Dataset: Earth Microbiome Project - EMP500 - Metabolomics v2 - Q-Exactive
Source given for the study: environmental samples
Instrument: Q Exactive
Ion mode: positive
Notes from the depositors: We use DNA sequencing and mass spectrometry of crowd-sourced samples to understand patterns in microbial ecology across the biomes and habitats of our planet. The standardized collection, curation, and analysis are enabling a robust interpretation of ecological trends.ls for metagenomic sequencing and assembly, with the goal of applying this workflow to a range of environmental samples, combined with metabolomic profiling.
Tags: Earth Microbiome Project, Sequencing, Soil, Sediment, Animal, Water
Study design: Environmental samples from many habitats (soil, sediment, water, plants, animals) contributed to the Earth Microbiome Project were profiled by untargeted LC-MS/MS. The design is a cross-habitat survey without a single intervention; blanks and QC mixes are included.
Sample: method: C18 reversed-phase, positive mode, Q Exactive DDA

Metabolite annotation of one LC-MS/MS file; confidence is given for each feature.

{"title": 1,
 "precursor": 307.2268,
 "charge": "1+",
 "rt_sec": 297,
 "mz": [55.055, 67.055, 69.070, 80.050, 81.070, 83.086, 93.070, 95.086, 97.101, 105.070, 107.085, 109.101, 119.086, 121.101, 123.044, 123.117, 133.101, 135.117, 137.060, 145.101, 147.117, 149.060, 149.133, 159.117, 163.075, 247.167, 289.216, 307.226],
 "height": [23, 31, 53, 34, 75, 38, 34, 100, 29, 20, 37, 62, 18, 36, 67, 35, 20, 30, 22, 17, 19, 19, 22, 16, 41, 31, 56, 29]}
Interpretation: Level 3: related to FA 18:3 methyl ester, with +O -H2 (+13.9793 Da). 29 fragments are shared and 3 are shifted. So [M+H]+ of C19H30O3. The scaffold is a hypothesis.
Annotated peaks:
- 307.226 precursor
- 163.075 C10H11O2+ (loss of C9H20O)
- 159.117 C12H15+ (loss of C7H16O3)
- 149.133 C11H17+ (loss of C8H14O3)
- 147.117 C11H15+ (loss of C8H16O3)
- 145.101 C11H13+ (loss of C8H18O3)
- 137.060 C8H9O2+ (loss of C11H22O)
- 123.117 C9H15+ (loss of C10H16O3)
- 119.086 C9H11+ (loss of C10H20O3)
- 109.101 C8H13+ (loss of C11H18O3)
- 107.085 C8H11+
- 105.070 C8H9+
- 97.101 C7H13+
- 95.086 C7H11+
- 93.070 C7H9+
- 83.086 C6H11+
- 81.070 C6H9+
- 69.070 C5H9+
- 67.055 C5H7+
- 55.055 C4H7+

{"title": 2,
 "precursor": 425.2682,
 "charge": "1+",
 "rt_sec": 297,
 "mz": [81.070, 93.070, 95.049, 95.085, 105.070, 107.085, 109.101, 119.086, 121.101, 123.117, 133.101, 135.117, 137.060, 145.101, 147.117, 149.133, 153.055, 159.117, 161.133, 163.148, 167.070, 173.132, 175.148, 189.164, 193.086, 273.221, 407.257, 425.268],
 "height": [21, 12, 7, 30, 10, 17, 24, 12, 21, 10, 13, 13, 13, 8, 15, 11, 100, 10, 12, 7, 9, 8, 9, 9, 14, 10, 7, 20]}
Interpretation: Composition C27H37O4+; not identified further. Class: Prenol lipids. Estimated probability 0.99.
Annotated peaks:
- 425.268 precursor
- 407.257 C27H35O3+ (loss of H2O)
- 273.221 C19H29O+ (loss of C8H8O3)
- 193.086 C11H13O3+
- 189.164 C14H21+
- 175.148 C13H19+
- 173.132 C13H17+
- 167.070 C9H11O3+
- 163.148 C12H19+
- 161.133 C12H17+
- 159.117 C12H15+
- 153.055 C8H9O3+
- 149.133 C11H17+
- 147.117 C11H15+
- 145.101 C11H13+
- 137.060 C8H9O2+
- 123.117 C9H15+
- 119.086 C9H11+
- 109.101 C8H13+
- 107.085 C8H11+
- 105.070 C8H9+
- 95.085 C7H11+
- 95.049 C6H7O+
- 93.070 C7H9+
- 81.070 C6H9+

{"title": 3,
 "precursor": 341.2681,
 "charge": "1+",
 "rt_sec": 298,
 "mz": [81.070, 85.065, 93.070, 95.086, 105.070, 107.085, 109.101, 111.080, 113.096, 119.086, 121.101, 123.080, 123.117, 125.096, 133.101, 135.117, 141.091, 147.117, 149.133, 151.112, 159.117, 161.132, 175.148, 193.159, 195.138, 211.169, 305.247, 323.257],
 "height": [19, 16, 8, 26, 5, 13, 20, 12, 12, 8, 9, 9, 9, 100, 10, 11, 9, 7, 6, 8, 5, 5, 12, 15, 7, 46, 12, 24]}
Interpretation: Composition C20H37O4+; not identified further. Estimated probability 1.00.
Annotated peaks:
- 323.257 C20H35O3+ (loss of H2O)
- 305.247 C20H33O2+ (loss of 2 H2O)
- 211.169 C13H23O2+ (loss of C7H14O2)
- 195.138 C12H19O2+ (loss of C8H18O2)
- 193.159 C13H21O+ (loss of C7H16O3)
- 175.148 C13H19+ (loss of C7H18O4)
- 161.132 C12H17+ (loss of C8H20O4)
- 159.117 C12H15+ (loss of C8H22O4)
- 151.112 C10H15O+ (loss of C10H22O3)
- 149.133 C11H17+ (loss of C9H20O4)
- 147.117 C11H15+ (loss of C9H22O4)
- 141.091 C8H13O2+
- 125.096 C8H13O+
- 123.117 C9H15+
- 123.080 C8H11O+
- 119.086 C9H11+
- 113.096 C7H13O+
- 111.080 C7H11O+
- 109.101 C8H13+
- 107.085 C8H11+
- 105.070 C8H9+
- 95.086 C7H11+
- 93.070 C7H9+
- 85.065 C5H9O+
- 81.070 C6H9+

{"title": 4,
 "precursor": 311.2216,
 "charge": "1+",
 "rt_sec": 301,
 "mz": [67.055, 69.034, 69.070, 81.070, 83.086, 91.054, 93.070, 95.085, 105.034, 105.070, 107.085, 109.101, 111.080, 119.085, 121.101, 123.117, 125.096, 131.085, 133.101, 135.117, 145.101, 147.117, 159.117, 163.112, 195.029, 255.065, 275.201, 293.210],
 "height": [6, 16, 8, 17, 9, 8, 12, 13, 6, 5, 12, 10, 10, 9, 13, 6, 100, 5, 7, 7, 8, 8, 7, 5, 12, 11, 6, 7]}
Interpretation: Composition C18H31O4+; not identified further. Estimated probability 1.00.
Annotated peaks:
- 275.201 C18H27O2+ (loss of 2 H2O)
- 163.112 C11H15O+ (loss of C7H16O3)
- 159.117 C12H15+ (loss of C6H16O4)
- 147.117 C11H15+ (loss of C7H16O4)
- 145.101 C11H13+ (loss of C7H18O4)
- 131.085 C10H11+ (loss of C8H20O4)
- 125.096 C8H13O+ (loss of C10H18O3)
- 123.117 C9H15+ (loss of C9H16O4)
- 119.085 C9H11+ (loss of C9H20O4)
- 111.080 C7H11O+
- 109.101 C8H13+
- 107.085 C8H11+
- 105.070 C8H9+
- 105.034 C7H5O+
- 95.085 C7H11+
- 93.070 C7H9+
- 91.054 C7H7+
- 83.086 C6H11+
- 81.070 C6H9+
- 69.070 C5H9+
- 69.034 C4H5O+
- 67.055 C5H7+

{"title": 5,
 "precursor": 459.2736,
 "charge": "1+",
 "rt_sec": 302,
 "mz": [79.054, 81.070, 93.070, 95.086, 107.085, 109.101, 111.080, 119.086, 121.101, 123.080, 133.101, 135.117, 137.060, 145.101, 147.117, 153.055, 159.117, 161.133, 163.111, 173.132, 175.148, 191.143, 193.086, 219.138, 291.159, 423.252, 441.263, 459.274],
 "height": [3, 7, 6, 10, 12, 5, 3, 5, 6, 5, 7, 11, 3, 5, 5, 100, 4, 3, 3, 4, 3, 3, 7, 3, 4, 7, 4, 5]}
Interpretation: Composition C27H39O6+; not identified further. Estimated probability 1.00.
Annotated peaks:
- 459.274 precursor
- 441.263 C27H37O5+ (loss of H2O)
- 423.252 C27H35O4+ (loss of 2 H2O)
- 193.086 C11H13O3+
- 173.132 C13H17+
- 159.117 C12H15+
- 153.055 C8H9O3+
- 147.117 C11H15+
- 145.101 C11H13+
- 123.080 C8H11O+
- 119.086 C9H11+
- 109.101 C8H13+
- 107.085 C8H11+
- 95.086 C7H11+
- 93.070 C7H9+
- 81.070 C6H9+

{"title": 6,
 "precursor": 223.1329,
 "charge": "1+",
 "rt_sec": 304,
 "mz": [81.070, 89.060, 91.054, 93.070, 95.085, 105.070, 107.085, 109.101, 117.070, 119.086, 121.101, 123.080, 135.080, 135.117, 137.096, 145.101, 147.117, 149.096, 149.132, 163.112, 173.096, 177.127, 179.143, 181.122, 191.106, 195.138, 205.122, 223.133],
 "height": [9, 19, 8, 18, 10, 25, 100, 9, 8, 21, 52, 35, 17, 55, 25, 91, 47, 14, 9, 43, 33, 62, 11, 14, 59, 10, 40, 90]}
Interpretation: C13H19O3+; most likely C13H18O3 as [M+H]+. No structure assigned. Estimated probability 0.73.
Annotated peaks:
- 223.133 precursor
- 205.122 C13H17O2+ (loss of H2O)
- 195.138 C12H19O2+ (loss of CO)
- 191.106 C12H15O2+ (loss of CH4O)
- 181.122 C11H17O2+ (loss of C2H2O)
- 179.143 C12H19O+ (loss of CO2)
- 177.127 C12H17O+ (loss of CH2O2)
- 173.096 C12H13O+ (loss of CH6O2)
- 163.112 C11H15O+ (loss of C2H4O2)
- 149.132 C11H17+ (loss of C2H2O3)
- 149.096 C10H13O+ (loss of C3H6O2)
- 147.117 C11H15+ (loss of C2H4O3)
- 145.101 C11H13+ (loss of C2H6O3)
- 137.096 C9H13O+ (loss of C4H6O2)
- 135.080 C9H11O+ (loss of C4H8O2)
- 123.080 C8H11O+ (loss of C5H8O2)
- 119.086 C9H11+ (loss of C4H8O3)
- 117.070 C9H9+ (loss of C4H10O3)
- 109.101 C8H13+ (loss of C5H6O3)
- 107.085 C8H11+ (loss of C5H8O3)
- 105.070 C8H9+ (loss of C5H10O3)
- 95.085 C7H11+ (loss of C6H8O3)
- 93.070 C7H9+ (loss of C6H10O3)
- 91.054 C7H7+ (loss of C6H12O3)
- 81.070 C6H9+ (loss of C7H10O3)

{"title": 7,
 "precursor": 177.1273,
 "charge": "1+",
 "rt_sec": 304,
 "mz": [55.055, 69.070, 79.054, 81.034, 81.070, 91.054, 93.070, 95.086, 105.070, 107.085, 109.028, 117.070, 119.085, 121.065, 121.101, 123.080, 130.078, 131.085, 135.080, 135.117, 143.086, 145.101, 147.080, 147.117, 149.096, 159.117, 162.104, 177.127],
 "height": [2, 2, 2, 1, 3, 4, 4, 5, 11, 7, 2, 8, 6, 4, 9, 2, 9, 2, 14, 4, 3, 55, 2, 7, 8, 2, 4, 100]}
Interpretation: Composition C12H17O+; not identified further. Estimated probability 1.00. Co-elutes with 6, which gives this ion as a fragment: possibly formed in the source.
Annotated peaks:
- 177.127 precursor
- 149.096 C10H13O+ (loss of C2H4)
- 147.117 C11H15+ (loss of CH2O)
- 145.101 C11H13+ (loss of CH4O)
- 143.086 C11H11+ (loss of CH6O)
- 135.080 C9H11O+ (loss of C3H6)
- 130.078 C10H10+•
- 121.065 C8H9O+ (loss of C4H8)
- 119.085 C9H11+ (loss of C3H6O)
- 117.070 C9H9+ (loss of C3H8O)
- 107.085 C8H11+ (loss of C4H6O)
- 105.070 C8H9+ (loss of C4H8O)
- 95.086 C7H11+ (loss of C5H6O)
- 93.070 C7H9+ (loss of C5H8O)
- 91.054 C7H7+ (loss of C5H10O)
- 81.070 C6H9+ (loss of C6H8O)
- 55.055 C4H7+ (loss of C8H10O)

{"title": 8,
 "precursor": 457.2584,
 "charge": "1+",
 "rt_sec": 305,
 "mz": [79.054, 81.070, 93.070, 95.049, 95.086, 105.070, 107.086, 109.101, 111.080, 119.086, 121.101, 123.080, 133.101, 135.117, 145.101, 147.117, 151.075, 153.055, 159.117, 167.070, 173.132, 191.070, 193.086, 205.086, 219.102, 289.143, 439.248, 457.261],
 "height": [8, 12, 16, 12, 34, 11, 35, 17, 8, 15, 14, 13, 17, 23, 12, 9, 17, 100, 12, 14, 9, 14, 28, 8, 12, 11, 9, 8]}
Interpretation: Composition C27H37O6+; not identified further. Estimated probability 0.98.
Annotated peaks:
- 457.261 precursor
- 439.248 C27H35O5+ (loss of H2O)
- 289.143 C17H21O4+ (loss of C10H16O2)
- 219.102 C13H15O3+
- 205.086 C12H13O3+
- 193.086 C11H13O3+
- 191.070 C11H11O3+
- 173.132 C13H17+
- 167.070 C9H11O3+
- 159.117 C12H15+
- 153.055 C8H9O3+
- 151.075 C9H11O2+
- 147.117 C11H15+
- 145.101 C11H13+
- 123.080 C8H11O+
- 119.086 C9H11+
- 111.080 C7H11O+
- 109.101 C8H13+
- 107.086 C8H11+
- 105.070 C8H9+
- 95.086 C7H11+
- 95.049 C6H7O+
- 93.070 C7H9+
- 81.070 C6H9+
- 79.054 C6H7+

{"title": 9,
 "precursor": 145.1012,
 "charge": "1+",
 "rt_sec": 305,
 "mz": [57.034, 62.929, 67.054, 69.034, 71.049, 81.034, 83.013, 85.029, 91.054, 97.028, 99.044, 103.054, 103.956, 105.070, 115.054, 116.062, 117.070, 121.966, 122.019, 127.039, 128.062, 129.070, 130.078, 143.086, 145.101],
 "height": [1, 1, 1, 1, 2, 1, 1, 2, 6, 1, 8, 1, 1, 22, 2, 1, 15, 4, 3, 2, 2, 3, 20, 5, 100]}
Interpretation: Composition C11H13+; not identified further. Estimated probability 0.99.
Annotated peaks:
- 145.101 precursor
- 130.078 C10H10+•
- 129.070 C10H9+ (loss of CH4)
- 117.070 C9H9+ (loss of C2H4)
- 115.054 C9H7+ (loss of C2H6)
- 105.070 C8H9+ (loss of C3H4)
- 103.054 C8H7+ (loss of C3H6)
- 91.054 C7H7+ (loss of C4H6)

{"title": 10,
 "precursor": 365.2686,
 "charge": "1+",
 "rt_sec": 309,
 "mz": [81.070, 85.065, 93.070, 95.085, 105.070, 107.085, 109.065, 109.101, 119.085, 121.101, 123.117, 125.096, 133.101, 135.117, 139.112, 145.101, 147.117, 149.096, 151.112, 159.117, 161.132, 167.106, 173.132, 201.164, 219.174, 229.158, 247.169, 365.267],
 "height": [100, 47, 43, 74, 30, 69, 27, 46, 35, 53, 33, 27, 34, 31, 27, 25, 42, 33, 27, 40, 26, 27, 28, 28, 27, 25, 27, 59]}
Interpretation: Composition C22H37O4+; not identified further. Estimated probability 1.00.
Annotated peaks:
- 365.267 precursor
- 247.169 C16H23O2+ (loss of C6H14O2)
- 219.174 C15H23O+ (loss of C7H14O3)
- 201.164 C15H21+ (loss of C7H16O4)
- 173.132 C13H17+ (loss of C9H20O4)
- 167.106 C10H15O2+ (loss of C12H22O2)
- 161.132 C12H17+
- 159.117 C12H15+
- 151.112 C10H15O+
- 149.096 C10H13O+
- 147.117 C11H15+
- 145.101 C11H13+
- 139.112 C9H15O+
- 125.096 C8H13O+
- 123.117 C9H15+
- 119.085 C9H11+
- 109.101 C8H13+
- 109.065 C7H9O+
- 107.085 C8H11+
- 105.070 C8H9+
- 95.085 C7H11+
- 93.070 C7H9+
- 85.065 C5H9O+
- 81.070 C6H9+

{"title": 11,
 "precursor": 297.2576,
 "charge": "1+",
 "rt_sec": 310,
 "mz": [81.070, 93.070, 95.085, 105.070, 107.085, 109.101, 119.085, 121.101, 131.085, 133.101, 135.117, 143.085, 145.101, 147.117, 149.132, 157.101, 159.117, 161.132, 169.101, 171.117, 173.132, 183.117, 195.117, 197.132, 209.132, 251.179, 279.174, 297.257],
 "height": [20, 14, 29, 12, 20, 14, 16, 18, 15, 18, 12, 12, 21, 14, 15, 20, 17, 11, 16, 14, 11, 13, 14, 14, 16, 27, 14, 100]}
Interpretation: Composition C22H33+; not identified further. This ion alone may not settle the call. Estimated probability 0.97.
Annotated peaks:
- 297.257 precursor
- 197.132 C15H17+ (loss of C7H16)
- 183.117 C14H15+ (loss of C8H18)
- 173.132 C13H17+ (loss of C9H16)
- 171.117 C13H15+ (loss of C9H18)
- 169.101 C13H13+ (loss of C9H20)
- 161.132 C12H17+ (loss of C10H16)
- 159.117 C12H15+ (loss of C10H18)
- 157.101 C12H13+ (loss of C10H20)
- 149.132 C11H17+ (loss of C11H16)
- 147.117 C11H15+ (loss of C11H18)
- 145.101 C11H13+ (loss of C11H20)
- 143.085 C11H11+ (loss of C11H22)
- 131.085 C10H11+ (loss of C12H22)
- 119.085 C9H11+ (loss of C13H22)
- 109.101 C8H13+ (loss of C14H20)
- 107.085 C8H11+ (loss of C14H22)
- 105.070 C8H9+ (loss of C14H24)
- 95.085 C7H11+
- 93.070 C7H9+
- 81.070 C6H9+

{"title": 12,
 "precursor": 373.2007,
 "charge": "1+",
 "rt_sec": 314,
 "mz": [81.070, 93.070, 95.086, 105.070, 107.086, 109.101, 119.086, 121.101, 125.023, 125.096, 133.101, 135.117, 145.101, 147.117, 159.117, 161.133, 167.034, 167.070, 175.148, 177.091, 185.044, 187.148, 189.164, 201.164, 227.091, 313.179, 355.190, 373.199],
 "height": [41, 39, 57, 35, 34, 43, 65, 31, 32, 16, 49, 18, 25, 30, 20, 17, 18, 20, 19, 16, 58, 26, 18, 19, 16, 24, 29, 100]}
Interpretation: Composition C22H29O5+; not identified further. Estimated probability 0.99.
Annotated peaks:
- 373.199 precursor
- 355.190 C22H27O4+ (loss of H2O)
- 313.179 C20H25O3+ (loss of C2H4O2)
- 227.091 C11H15O5+ (loss of C11H14)
- 201.164 C15H21+ (loss of C7H8O5)
- 189.164 C14H21+ (loss of C8H8O5)
- 187.148 C14H19+ (loss of C8H10O5)
- 185.044 C8H9O5+ (loss of C14H20)
- 177.091 C11H13O2+ (loss of C11H16O3)
- 175.148 C13H19+ (loss of C9H10O5)
- 167.070 C9H11O3+
- 167.034 C8H7O4+
- 161.133 C12H17+
- 159.117 C12H15+
- 147.117 C11H15+
- 145.101 C11H13+
- 125.096 C8H13O+
- 125.023 C6H5O3+
- 119.086 C9H11+
- 109.101 C8H13+
- 107.086 C8H11+
- 105.070 C8H9+
- 95.086 C7H11+
- 93.070 C7H9+
- 81.070 C6H9+

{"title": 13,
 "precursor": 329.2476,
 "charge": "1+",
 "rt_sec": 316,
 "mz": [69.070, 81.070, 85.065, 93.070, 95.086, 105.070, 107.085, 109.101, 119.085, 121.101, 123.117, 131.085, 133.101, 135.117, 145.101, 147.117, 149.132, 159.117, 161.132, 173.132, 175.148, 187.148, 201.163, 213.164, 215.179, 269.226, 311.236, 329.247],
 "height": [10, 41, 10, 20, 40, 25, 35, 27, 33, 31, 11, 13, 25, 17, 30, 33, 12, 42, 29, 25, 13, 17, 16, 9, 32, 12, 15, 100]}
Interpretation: Composition C22H33O2+; not identified further. Estimated probability 1.00.
Annotated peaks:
- 329.247 precursor
- 311.236 C22H31O+ (loss of H2O)
- 269.226 C20H29+ (loss of C2H4O2)
- 215.179 C16H23+ (loss of C6H10O2)
- 213.164 C16H21+ (loss of C6H12O2)
- 201.163 C15H21+ (loss of C7H12O2)
- 187.148 C14H19+ (loss of C8H14O2)
- 175.148 C13H19+ (loss of C9H14O2)
- 173.132 C13H17+ (loss of C9H16O2)
- 161.132 C12H17+ (loss of C10H16O2)
- 159.117 C12H15+ (loss of C10H18O2)
- 149.132 C11H17+ (loss of C11H16O2)
- 147.117 C11H15+ (loss of C11H18O2)
- 145.101 C11H13+ (loss of C11H20O2)
- 131.085 C10H11+ (loss of C12H22O2)
- 123.117 C9H15+
- 119.085 C9H11+
- 109.101 C8H13+
- 107.085 C8H11+
- 105.070 C8H9+
- 95.086 C7H11+
- 93.070 C7H9+
- 85.065 C5H9O+
- 81.070 C6H9+
- 69.070 C5H9+

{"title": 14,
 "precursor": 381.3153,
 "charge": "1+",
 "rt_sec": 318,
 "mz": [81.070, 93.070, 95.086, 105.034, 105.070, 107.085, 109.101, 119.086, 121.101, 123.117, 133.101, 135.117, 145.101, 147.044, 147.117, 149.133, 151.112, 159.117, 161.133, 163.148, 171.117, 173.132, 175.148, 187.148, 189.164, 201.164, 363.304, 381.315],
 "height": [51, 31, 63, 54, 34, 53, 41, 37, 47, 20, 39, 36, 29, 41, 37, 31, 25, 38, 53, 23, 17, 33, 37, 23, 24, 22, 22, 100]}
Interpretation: Tentative composition C27H41O+. Estimated probability 0.76.
Annotated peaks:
- 381.315 precursor
- 363.304 C27H39+ (loss of H2O)
- 201.164 C15H21+ (loss of C12H20O)
- 189.164 C14H21+ (loss of C13H20O)
- 187.148 C14H19+ (loss of C13H22O)
- 175.148 C13H19+
- 173.132 C13H17+
- 171.117 C13H15+
- 163.148 C12H19+
- 161.133 C12H17+
- 159.117 C12H15+
- 151.112 C10H15O+
- 149.133 C11H17+
- 147.117 C11H15+
- 145.101 C11H13+
- 123.117 C9H15+
- 119.086 C9H11+
- 109.101 C8H13+
- 107.085 C8H11+
- 105.070 C8H9+
- 105.034 C7H5O+
- 95.086 C7H11+
- 93.070 C7H9+
- 81.070 C6H9+

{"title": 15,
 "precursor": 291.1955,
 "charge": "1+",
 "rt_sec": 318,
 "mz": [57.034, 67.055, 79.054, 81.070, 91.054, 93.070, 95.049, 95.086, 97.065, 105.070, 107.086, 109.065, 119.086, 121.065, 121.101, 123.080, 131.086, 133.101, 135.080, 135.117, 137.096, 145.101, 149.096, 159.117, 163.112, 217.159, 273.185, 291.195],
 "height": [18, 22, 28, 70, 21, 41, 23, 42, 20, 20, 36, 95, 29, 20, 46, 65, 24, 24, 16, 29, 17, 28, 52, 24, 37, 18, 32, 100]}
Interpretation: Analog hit: FA 18:3;O2 | [M+H-H2O]+ | delta -2.0157 | -H2. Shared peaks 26, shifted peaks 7. Ion formula C18H27O3+. The formula is firmer than the structure.
Annotated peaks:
- 291.195 precursor
- 273.185 C18H25O2+ (loss of H2O)
- 163.112 C11H15O+ (loss of C7H12O2)
- 159.117 C12H15+ (loss of C6H12O3)
- 149.096 C10H13O+ (loss of C8H14O2)
- 145.101 C11H13+ (loss of C7H14O3)
- 137.096 C9H13O+ (loss of C9H14O2)
- 135.080 C9H11O+ (loss of C9H16O2)
- 131.086 C10H11+ (loss of C8H16O3)
- 123.080 C8H11O+ (loss of C10H16O2)
- 121.065 C8H9O+ (loss of C10H18O2)
- 119.086 C9H11+ (loss of C9H16O3)
- 109.065 C7H9O+ (loss of C11H18O2)
- 107.086 C8H11+ (loss of C10H16O3)
- 105.070 C8H9+ (loss of C10H18O3)
- 97.065 C6H9O+ (loss of C12H18O2)
- 95.086 C7H11+ (loss of C11H16O3)
- 95.049 C6H7O+ (loss of C12H20O2)
- 93.070 C7H9+ (loss of C11H18O3)
- 91.054 C7H7+
- 81.070 C6H9+
- 79.054 C6H7+
- 67.055 C5H7+
- 57.034 C3H5O+

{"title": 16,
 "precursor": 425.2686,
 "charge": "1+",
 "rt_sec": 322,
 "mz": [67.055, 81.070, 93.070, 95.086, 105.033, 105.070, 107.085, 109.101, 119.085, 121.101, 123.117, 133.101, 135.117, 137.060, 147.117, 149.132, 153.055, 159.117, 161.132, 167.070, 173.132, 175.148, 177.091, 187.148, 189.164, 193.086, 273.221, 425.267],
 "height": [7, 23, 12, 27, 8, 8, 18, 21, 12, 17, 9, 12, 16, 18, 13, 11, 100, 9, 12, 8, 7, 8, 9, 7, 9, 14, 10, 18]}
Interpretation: Composition C27H37O4+; not identified further. Class: Prenol lipids. Estimated probability 0.99.
Annotated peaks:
- 425.267 precursor
- 273.221 C19H29O+ (loss of C8H8O3)
- 193.086 C11H13O3+
- 189.164 C14H21+
- 187.148 C14H19+
- 177.091 C11H13O2+
- 175.148 C13H19+
- 173.132 C13H17+
- 167.070 C9H11O3+
- 161.132 C12H17+
- 159.117 C12H15+
- 153.055 C8H9O3+
- 149.132 C11H17+
- 147.117 C11H15+
- 137.060 C8H9O2+
- 123.117 C9H15+
- 119.085 C9H11+
- 109.101 C8H13+
- 107.085 C8H11+
- 105.070 C8H9+
- 105.033 C7H5O+
- 95.086 C7H11+
- 93.070 C7H9+
- 81.070 C6H9+
- 67.055 C5H7+

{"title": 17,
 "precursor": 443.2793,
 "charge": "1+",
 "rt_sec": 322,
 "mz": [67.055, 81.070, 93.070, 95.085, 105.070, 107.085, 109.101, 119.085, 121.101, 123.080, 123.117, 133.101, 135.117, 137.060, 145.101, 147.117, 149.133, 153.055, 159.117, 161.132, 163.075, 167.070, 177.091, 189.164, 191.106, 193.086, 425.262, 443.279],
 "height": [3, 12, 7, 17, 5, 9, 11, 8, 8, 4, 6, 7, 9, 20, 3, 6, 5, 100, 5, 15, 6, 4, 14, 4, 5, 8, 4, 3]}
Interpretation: Composition C27H39O5+; not identified further. Class: Prenol lipids. Estimated probability 1.00.
Annotated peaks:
- 443.279 precursor
- 193.086 C11H13O3+
- 191.106 C12H15O2+
- 189.164 C14H21+
- 177.091 C11H13O2+
- 163.075 C10H11O2+
- 161.132 C12H17+
- 159.117 C12H15+
- 153.055 C8H9O3+
- 149.133 C11H17+
- 147.117 C11H15+
- 137.060 C8H9O2+
- 123.117 C9H15+
- 119.085 C9H11+
- 109.101 C8H13+
- 107.085 C8H11+
- 105.070 C8H9+
- 95.085 C7H11+
- 93.070 C7H9+
- 81.070 C6H9+

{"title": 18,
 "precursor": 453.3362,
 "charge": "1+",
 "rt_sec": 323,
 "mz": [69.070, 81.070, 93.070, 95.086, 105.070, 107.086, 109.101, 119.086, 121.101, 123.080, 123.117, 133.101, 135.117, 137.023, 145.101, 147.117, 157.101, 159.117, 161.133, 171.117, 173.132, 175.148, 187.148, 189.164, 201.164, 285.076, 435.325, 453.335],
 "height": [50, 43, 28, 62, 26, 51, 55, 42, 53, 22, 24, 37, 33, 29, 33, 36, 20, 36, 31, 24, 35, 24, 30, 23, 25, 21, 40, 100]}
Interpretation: Composition C30H45O3+; not identified further. Class: Prenol lipids. Estimated probability 1.00.
Annotated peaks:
- 453.335 precursor
- 435.325 C30H43O2+ (loss of H2O)
- 201.164 C15H21+
- 189.164 C14H21+
- 187.148 C14H19+
- 175.148 C13H19+
- 173.132 C13H17+
- 171.117 C13H15+
- 161.133 C12H17+
- 159.117 C12H15+
- 157.101 C12H13+
- 147.117 C11H15+
- 145.101 C11H13+
- 137.023 C7H5O3+
- 123.117 C9H15+
- 123.080 C8H11O+
- 119.086 C9H11+
- 109.101 C8H13+
- 107.086 C8H11+
- 105.070 C8H9+
- 95.086 C7H11+
- 93.070 C7H9+
- 81.070 C6H9+
- 69.070 C5H9+

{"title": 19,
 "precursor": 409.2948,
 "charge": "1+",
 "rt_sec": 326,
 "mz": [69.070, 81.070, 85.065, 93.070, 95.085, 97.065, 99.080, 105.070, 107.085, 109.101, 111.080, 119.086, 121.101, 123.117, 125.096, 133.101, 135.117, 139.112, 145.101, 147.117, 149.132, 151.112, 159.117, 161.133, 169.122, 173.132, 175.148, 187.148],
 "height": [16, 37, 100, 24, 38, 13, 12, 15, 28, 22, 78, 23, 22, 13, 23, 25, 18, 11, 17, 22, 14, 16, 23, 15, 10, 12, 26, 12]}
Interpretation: C24H41O5+; most likely C24H40O5 as [M+H]+. No structure assigned. Estimated probability 0.72.
Annotated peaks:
- 187.148 C14H19+
- 175.148 C13H19+
- 173.132 C13H17+
- 169.122 C10H17O2+
- 161.133 C12H17+
- 159.117 C12H15+
- 151.112 C10H15O+
- 149.132 C11H17+
- 147.117 C11H15+
- 145.101 C11H13+
- 139.112 C9H15O+
- 125.096 C8H13O+
- 123.117 C9H15+
- 119.086 C9H11+
- 111.080 C7H11O+
- 109.101 C8H13+
- 107.085 C8H11+
- 105.070 C8H9+
- 99.080 C6H11O+
- 97.065 C6H9O+
- 95.085 C7H11+
- 93.070 C7H9+
- 85.065 C5H9O+
- 81.070 C6H9+
- 69.070 C5H9+

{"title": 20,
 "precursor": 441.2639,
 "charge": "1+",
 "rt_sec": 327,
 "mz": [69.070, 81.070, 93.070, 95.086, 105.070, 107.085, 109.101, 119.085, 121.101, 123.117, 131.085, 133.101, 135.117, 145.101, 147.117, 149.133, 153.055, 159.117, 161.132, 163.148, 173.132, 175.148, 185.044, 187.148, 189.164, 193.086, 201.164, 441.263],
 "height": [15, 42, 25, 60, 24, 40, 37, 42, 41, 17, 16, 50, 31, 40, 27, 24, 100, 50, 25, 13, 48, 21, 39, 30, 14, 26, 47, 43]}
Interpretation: Composition C27H37O5+; not identified further. Estimated probability 0.99.
Annotated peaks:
- 441.263 precursor
- 201.164 C15H21+
- 193.086 C11H13O3+
- 189.164 C14H21+
- 187.148 C14H19+
- 185.044 C8H9O5+
- 175.148 C13H19+
- 173.132 C13H17+
- 163.148 C12H19+
- 161.132 C12H17+
- 159.117 C12H15+
- 153.055 C8H9O3+
- 149.133 C11H17+
- 147.117 C11H15+
- 145.101 C11H13+
- 131.085 C10H11+
- 123.117 C9H15+
- 119.085 C9H11+
- 109.101 C8H13+
- 107.085 C8H11+
- 105.070 C8H9+
- 95.086 C7H11+
- 93.070 C7H9+
- 81.070 C6H9+
- 69.070 C5H9+
